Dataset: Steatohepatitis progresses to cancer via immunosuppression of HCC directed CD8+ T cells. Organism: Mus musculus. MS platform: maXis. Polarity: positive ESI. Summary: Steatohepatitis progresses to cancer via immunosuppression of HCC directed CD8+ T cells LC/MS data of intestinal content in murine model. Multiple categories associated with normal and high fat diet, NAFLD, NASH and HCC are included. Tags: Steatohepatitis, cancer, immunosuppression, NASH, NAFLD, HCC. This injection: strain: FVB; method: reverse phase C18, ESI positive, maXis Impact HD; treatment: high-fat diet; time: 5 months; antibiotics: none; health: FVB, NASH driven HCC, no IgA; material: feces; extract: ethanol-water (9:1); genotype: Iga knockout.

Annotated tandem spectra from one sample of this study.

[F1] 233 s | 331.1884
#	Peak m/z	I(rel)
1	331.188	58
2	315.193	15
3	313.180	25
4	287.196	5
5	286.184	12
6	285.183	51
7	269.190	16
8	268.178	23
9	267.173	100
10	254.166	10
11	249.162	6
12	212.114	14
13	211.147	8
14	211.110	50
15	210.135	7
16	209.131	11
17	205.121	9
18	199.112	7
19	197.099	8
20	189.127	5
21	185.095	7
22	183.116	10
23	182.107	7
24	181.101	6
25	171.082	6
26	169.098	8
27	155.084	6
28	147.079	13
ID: Composition C20H27O4+; not identified further. Likely class: Prenol lipids.
Fragment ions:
  147.079 C10H11O+
  155.084 C12H11+
  171.082 C12H11O+
  181.101 C14H13+
  183.116 C14H15+
  185.095 C13H13O+
  189.127 C13H17O+
  199.112 C14H15O+
  205.121 C13H17O2+
  209.131 C16H17+
  211.110 C15H15O+
  211.147 C16H19+
  249.162 C19H21+ (loss of CH6O4)
  267.173 C19H23O+ (loss of CH2O2 + H2O)
  269.190 C19H25O+ (loss of CH2O3)
  285.183 C19H25O2+ (loss of CH2O2)
  313.180 C20H25O3+ (loss of H2O)
  331.188 C20H27O4+ precursor

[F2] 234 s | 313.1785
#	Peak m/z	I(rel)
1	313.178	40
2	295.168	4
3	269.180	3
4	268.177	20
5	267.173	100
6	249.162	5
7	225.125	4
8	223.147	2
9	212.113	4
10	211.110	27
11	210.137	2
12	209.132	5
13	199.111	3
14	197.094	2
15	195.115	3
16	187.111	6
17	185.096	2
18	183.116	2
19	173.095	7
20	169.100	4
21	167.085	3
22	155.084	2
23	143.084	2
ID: Composition C20H25O3+; not identified further. May be an in-source fragment of F1.
Fragment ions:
  173.095 C12H13O+
  187.111 C13H15O+
  209.132 C16H17+
  211.110 C15H15O+
  249.162 C19H21+ (loss of CH2O2 + H2O)
  267.173 C19H23O+ (loss of CH2O2)
  313.178 C20H25O3+ precursor

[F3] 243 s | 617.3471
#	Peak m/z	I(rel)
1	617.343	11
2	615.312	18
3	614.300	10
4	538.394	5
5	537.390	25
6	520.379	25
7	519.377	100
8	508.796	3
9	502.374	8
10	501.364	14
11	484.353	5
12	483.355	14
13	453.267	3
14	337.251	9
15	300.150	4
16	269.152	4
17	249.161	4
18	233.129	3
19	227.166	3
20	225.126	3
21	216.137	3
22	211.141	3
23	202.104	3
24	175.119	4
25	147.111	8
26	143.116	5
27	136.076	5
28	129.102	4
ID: Likely formula C30H52N2O9S ([M+H]+, ion C30H53N2O9S+). Likely class: Steroids and steroid derivatives.
Fragment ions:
  136.076 C8H10NO+
  147.111 C6H15N2O2+
  502.374 C27H52NO7+
  519.377 C30H51N2O5+ (loss of H2O4S)
  537.390 C30H53N2O6+ (loss of SO3)
  617.343 C30H53N2O9S+ precursor
Candidates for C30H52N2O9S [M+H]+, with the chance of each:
  CC(CCC(=O)NC(CCCCN)C(=O)O)C1CCC2C3C(O)CC4CC(OS(=O)(=O)O)CCC4(C)C3CC(O)C12C (in silico), p=0.11
  none of these, p=0.89

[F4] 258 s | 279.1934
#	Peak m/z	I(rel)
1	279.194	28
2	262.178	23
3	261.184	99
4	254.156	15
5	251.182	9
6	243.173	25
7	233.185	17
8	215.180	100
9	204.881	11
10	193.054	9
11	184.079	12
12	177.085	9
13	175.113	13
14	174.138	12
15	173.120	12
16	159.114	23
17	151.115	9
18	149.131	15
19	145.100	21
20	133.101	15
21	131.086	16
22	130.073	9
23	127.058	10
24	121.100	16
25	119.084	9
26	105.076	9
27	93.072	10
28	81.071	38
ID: Composition C17H27O3+; not identified further.
Fragment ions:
  81.071 C6H9+
  119.084 C9H11+
  121.100 C9H13+
  131.086 C10H11+
  133.101 C10H13+
  145.100 C11H13+
  149.131 C11H17+
  175.113 C12H15O+
  215.180 C16H23+ (loss of CH2O2 + H2O)
  243.173 C17H23O+ (loss of 2 H2O)
  261.184 C17H25O2+ (loss of H2O)
  279.194 C17H27O3+ precursor

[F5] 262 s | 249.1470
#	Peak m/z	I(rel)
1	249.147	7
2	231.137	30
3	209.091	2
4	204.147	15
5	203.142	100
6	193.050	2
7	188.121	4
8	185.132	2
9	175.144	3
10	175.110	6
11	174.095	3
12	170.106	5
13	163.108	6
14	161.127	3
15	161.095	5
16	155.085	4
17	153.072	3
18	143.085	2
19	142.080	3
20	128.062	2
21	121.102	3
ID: Composition C15H21O3+; not identified further.
Fragment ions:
  155.085 C12H11+ (loss of C3H10O3)
  161.095 C11H13O+ (loss of C4H8O2)
  175.110 C12H15O+ (loss of C3H6O2)
  203.142 C14H19O+ (loss of CH2O2)
  231.137 C15H19O2+ (loss of H2O)
  249.147 C15H21O3+ precursor

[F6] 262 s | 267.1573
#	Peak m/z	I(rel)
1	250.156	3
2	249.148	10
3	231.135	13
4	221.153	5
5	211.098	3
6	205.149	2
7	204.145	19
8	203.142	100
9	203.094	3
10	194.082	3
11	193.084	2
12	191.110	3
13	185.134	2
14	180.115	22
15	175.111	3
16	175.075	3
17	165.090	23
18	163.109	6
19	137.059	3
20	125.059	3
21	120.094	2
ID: Composition C15H23O4+; not identified further.
Fragment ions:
  165.090 C10H13O2+
  203.142 C14H19O+ (loss of CH2O2 + H2O)
  221.153 C14H21O2+ (loss of CH2O2)
  231.135 C15H19O2+ (loss of 2 H2O)
  249.148 C15H21O3+ (loss of H2O)

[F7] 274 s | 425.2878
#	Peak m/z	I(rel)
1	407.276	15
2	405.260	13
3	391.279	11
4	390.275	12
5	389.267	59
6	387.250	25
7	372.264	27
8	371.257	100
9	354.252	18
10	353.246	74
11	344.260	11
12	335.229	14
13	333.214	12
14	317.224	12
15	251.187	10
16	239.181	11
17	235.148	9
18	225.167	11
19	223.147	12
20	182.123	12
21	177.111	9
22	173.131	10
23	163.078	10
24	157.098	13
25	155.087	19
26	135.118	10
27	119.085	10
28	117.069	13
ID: Likely formula C24H40O6 ([M+H]+, ion C24H41O6+).
Fragment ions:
  117.069 C9H9+
  119.085 C9H11+
  135.118 C10H15+
  155.087 C12H11+
  173.131 C13H17+
  223.147 C17H19+
  251.187 C12H27O5+
  353.246 C24H33O2+ (loss of H8O4)
  371.257 C24H35O3+ (loss of 3 H2O)
  389.267 C24H37O4+ (loss of 2 H2O)
  407.276 C24H39O5+ (loss of H2O)

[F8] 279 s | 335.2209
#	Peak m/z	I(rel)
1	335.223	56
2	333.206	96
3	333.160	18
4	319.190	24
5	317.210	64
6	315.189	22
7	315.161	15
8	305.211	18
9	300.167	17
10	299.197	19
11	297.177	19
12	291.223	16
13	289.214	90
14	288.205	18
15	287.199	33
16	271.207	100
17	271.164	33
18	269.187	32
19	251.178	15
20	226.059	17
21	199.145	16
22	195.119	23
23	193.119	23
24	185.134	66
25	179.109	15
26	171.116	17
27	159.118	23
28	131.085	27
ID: Likely formula C20H30O4 ([M+H]+, ion C20H31O4+).
Fragment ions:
  131.085 C10H11+
  159.118 C12H15+
  171.116 C13H15+
  185.134 C14H17+
  251.178 C19H23+ (loss of CH8O4)
  269.187 C19H25O+ (loss of CH6O3)
  271.207 C19H27O+ (loss of CH2O2 + H2O)
  287.199 C19H27O2+ (loss of CH4O2)
  289.214 C19H29O2+ (loss of CH2O2)
  299.197 C20H27O2+ (loss of 2 H2O)
  305.211 C19H29O3+ (loss of CH2O)
  317.210 C20H29O3+ (loss of H2O)
  319.190 C19H27O4+ (loss of CH4)
  335.223 C20H31O4+ precursor
Candidates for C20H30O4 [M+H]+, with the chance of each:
  CC1(C(=O)O)CCCC2(C)C3CCC4CC3(CCC12)CC4C(=O)O, p=0.09
  Agathic acid, C=C1CCC2C(C)(C(=O)O)CCCC2(C)C1CCC(C)=CC(=O)O, p=0.06
  none of these, p=0.85

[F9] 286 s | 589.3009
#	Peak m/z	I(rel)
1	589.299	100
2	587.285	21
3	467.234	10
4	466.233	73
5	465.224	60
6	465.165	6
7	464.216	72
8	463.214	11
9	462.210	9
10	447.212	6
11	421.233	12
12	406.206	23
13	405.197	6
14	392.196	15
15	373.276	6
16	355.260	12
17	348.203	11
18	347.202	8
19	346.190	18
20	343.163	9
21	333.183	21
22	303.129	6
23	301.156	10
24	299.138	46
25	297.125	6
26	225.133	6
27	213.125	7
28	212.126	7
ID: Likely formula C33H40N4O6 ([M+H]+, ion C33H41N4O6+).
Fragment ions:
  212.126 C11H18NO3+
  299.138 C17H19N2O3+
  303.129 C11H19N4O6+
  333.183 C23H25O2+
  346.190 C22H24N3O+
  347.202 C24H27O2+
  405.197 C21H29N2O6+
  447.212 C28H31O5+
  465.224 C28H33O6+
  589.299 C33H41N4O6+ precursor

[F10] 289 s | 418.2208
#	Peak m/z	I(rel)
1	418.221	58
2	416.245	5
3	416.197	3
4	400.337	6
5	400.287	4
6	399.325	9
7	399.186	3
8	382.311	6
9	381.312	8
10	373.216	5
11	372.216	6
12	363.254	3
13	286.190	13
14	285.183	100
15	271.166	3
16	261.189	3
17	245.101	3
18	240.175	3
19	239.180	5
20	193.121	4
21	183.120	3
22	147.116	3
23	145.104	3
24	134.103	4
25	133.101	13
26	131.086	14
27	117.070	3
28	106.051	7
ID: Composition C23H32NO6+; not identified further.
Fragment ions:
  106.051 C3H8NO3+
  131.086 C10H11+
  133.101 C10H13+
  239.180 C18H23+
  285.183 C19H25O2+
  372.216 C22H30NO4+ (loss of CH2O2)
  418.221 C23H32NO6+ precursor

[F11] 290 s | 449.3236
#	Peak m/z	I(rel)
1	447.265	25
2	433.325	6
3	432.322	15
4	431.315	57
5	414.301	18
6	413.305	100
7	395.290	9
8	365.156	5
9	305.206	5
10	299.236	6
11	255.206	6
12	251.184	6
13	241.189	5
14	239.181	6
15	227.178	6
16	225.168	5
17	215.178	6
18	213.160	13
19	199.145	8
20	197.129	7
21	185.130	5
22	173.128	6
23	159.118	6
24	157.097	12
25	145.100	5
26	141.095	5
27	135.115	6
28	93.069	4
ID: Composition C27H45O5+; not identified further.
Fragment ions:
  93.069 C7H9+
  145.100 C11H13+
  185.130 C14H17+
  215.178 C16H23+
  227.178 C17H23+
  251.184 C12H27O5+
  299.236 C21H31O+
  395.290 C27H39O2+ (loss of 3 H2O)
  413.305 C27H41O3+ (loss of 2 H2O)
  431.315 C27H43O4+ (loss of H2O)

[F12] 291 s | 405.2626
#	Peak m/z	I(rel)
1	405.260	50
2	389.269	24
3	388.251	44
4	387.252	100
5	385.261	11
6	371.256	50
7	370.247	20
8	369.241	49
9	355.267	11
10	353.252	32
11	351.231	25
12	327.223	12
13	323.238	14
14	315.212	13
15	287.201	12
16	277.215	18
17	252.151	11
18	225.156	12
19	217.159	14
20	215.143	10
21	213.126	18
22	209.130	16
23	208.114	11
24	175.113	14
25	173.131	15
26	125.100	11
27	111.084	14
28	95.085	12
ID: Composition C24H37O5+; not identified further.
Fragment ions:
  95.085 C7H11+
  173.131 C13H17+
  209.130 C16H17+
  213.126 C15H17O+
  215.143 C15H19O+
  217.159 C15H21O+
  277.215 C18H29O2+
  287.201 C19H27O2+
  323.238 C23H31O+ (loss of CH6O4)
  351.231 C24H31O2+ (loss of 3 H2O)
  369.241 C24H33O3+ (loss of 2 H2O)
  387.252 C24H35O4+ (loss of H2O)
  405.260 C24H37O5+ precursor

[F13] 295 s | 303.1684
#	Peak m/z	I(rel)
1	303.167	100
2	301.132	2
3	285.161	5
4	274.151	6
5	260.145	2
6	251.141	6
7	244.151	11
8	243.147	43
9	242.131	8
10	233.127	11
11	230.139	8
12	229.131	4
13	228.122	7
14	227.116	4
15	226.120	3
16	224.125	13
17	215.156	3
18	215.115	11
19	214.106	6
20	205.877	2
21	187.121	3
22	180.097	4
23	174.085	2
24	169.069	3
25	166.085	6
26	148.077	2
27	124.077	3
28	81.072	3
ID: Likely formula C17H22N2O3 ([M+H]+, ion C17H23N2O3+).
Fragment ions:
  124.077 C7H10NO+
  166.085 C9H12NO2+
  187.121 C12H15N2+
  215.115 C13H15N2O+ (loss of C4H8O2)
  226.120 C15H16NO+ (loss of C2H7NO2)
  227.116 C14H15N2O+ (loss of C3H8O2)
  229.131 C14H17N2O+ (loss of C3H6O2)
  233.127 C13H17N2O2+ (loss of C4H6O)
  243.147 C15H19N2O+ (loss of C2H4O2)
  251.141 C13H19N2O3+ (loss of C4H4)
  285.161 C17H21N2O2+ (loss of H2O)
  303.167 C17H23N2O3+ precursor
Candidates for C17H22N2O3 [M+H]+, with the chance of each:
  CCC1=C(C)C(=O)NC1=Cc1[nH]c(C)c(CCC(=O)O)c1C, p=0.15
  CCC1=C(CC)C(=Cc2[nH]cc(CCC(=O)O)c2C)NC1=O, p=0.05
  CCC1=C(C)C(=O)NC1=Cc1cc(C)c(CCCC(=O)O)[nH]1, p=0.03
  none of these, p=0.77

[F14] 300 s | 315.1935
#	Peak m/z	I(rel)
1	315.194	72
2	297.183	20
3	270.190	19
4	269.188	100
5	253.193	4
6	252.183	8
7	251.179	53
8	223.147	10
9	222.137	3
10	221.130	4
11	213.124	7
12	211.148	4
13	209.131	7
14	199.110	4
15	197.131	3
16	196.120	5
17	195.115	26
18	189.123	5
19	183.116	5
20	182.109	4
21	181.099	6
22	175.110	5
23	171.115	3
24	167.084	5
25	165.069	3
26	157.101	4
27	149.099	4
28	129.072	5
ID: Composition C20H27O3+; not identified further.
Fragment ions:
  167.084 C13H11+
  175.110 C12H15O+
  181.099 C14H13+
  183.116 C14H15+
  195.115 C15H15+
  199.110 C14H15O+
  209.131 C16H17+
  221.130 C17H17+ (loss of C3H10O3)
  223.147 C17H19+ (loss of C3H8O3)
  251.179 C19H23+ (loss of CH2O2 + H2O)
  269.188 C19H25O+ (loss of CH2O2)
  297.183 C20H25O2+ (loss of H2O)
  315.194 C20H27O3+ precursor

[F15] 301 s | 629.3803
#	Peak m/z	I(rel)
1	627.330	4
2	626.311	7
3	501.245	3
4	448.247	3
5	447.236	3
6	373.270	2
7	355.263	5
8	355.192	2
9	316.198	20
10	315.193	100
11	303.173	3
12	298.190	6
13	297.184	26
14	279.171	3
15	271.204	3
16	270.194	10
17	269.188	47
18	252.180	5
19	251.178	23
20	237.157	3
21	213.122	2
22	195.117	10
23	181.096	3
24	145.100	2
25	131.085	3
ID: Composition C40H53O6+; not identified further.
Fragment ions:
  195.117 C15H15+
  251.178 C19H23+
  269.188 C19H25O+
  297.184 C20H25O2+
  315.193 C20H27O3+
  355.263 C24H35O2+

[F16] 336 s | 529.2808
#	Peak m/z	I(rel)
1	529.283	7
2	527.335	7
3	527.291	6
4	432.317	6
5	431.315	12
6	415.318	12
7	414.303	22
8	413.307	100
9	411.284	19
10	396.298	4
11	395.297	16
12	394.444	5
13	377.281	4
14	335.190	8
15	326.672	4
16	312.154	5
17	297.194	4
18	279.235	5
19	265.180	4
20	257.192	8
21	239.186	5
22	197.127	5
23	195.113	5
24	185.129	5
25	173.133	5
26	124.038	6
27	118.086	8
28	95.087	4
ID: Composition C27H45O8S+; not identified further. Likely class: Steroids and steroid derivatives.
Fragment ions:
  173.133 C13H17+
  265.180 C16H25O3+
  335.190 C16H31O5S+
  413.307 C24H45O3S+
  431.315 C27H43O4+ (loss of H2O4S)
  529.283 C27H45O8S+ precursor

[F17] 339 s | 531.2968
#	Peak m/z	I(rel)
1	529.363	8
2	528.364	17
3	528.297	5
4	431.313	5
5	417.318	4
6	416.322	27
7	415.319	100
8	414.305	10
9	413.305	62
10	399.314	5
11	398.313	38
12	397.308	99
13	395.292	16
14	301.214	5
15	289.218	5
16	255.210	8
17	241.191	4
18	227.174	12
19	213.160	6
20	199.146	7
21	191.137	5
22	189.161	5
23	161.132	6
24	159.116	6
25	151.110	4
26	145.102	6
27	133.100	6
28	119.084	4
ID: Composition C27H47O8S+; not identified further.
Fragment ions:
  119.084 C9H11+
  133.100 C10H13+
  145.102 C8H17S+
  151.110 C10H15O+
  159.116 C12H15+
  161.132 C12H17+
  199.146 C15H19+
  255.210 C19H27+
  301.214 C20H29O2+
  397.308 C24H45O2S+
  413.305 C24H45O3S+
  415.319 C24H47O3S+
  417.318 C23H45O6+
  431.313 C27H43O4+ (loss of H4O4S)
Candidates, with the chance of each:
  5beta-scymnol sulfate, CC(CCC(O)C(CO)COS(=O)(=O)O)C1CCC2C3C(O)CC4CC(O)CCC4(C)C3CC(O)C12C as [M+H-H2O]+, p=0.19
  CC(CCCC(C)C1CCC2C3C(O)CC4CC(OS(=O)(=O)O)CCC4(C)C3CC(O)C12C)C(=O)O as [M+H]+ (in silico), p=0.03
  none of these, p=0.78

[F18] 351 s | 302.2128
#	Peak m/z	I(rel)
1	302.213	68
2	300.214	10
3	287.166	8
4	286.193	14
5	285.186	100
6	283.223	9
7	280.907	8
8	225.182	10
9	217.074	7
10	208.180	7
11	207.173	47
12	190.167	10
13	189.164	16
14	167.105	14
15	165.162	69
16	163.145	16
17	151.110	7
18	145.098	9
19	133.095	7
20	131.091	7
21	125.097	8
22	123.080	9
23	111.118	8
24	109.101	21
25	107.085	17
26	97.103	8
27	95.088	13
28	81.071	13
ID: Composition C16H32NO2S+; not identified further.
Fragment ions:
  81.071 C6H9+
  107.085 C8H11+
  109.101 C8H13+
  111.118 C8H15+
  123.080 C8H11O+
  125.097 C8H13O+
  151.110 C10H15O+
  165.162 C12H21+
  167.105 C10H15O2+
  189.164 C14H21+
  207.173 C14H23O+ (loss of C2H9NOS)
  225.182 C14H25O2+ (loss of C2H7NS)
  285.186 C16H29O2S+ (loss of NH3)
  302.213 C16H32NO2S+ precursor

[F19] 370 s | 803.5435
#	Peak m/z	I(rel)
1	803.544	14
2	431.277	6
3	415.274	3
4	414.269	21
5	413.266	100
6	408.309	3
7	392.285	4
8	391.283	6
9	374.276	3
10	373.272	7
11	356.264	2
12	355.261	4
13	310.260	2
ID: Composition C48H76NaO8+; not identified further.

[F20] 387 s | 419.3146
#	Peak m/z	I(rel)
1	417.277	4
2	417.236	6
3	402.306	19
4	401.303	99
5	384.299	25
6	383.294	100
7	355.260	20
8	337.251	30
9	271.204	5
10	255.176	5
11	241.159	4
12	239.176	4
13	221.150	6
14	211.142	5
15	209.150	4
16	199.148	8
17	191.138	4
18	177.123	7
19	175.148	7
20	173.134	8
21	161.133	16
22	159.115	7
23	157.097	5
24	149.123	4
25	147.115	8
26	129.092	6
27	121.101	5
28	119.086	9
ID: Composition C26H43O4+; not identified further. Likely class: Steroids and steroid derivatives.
Fragment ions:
  119.086 C9H11+
  121.101 C9H13+
  129.092 C7H13O2+
  147.115 C11H15+
  161.133 C12H17+
  175.148 C13H19+
  199.148 C15H19+
  271.204 C19H27O+
  337.251 C24H33O+ (loss of C2H10O3)
  355.260 C24H35O2+ (loss of C2H8O2)
  383.294 C26H39O2+ (loss of 2 H2O)
  401.303 C26H41O3+ (loss of H2O)
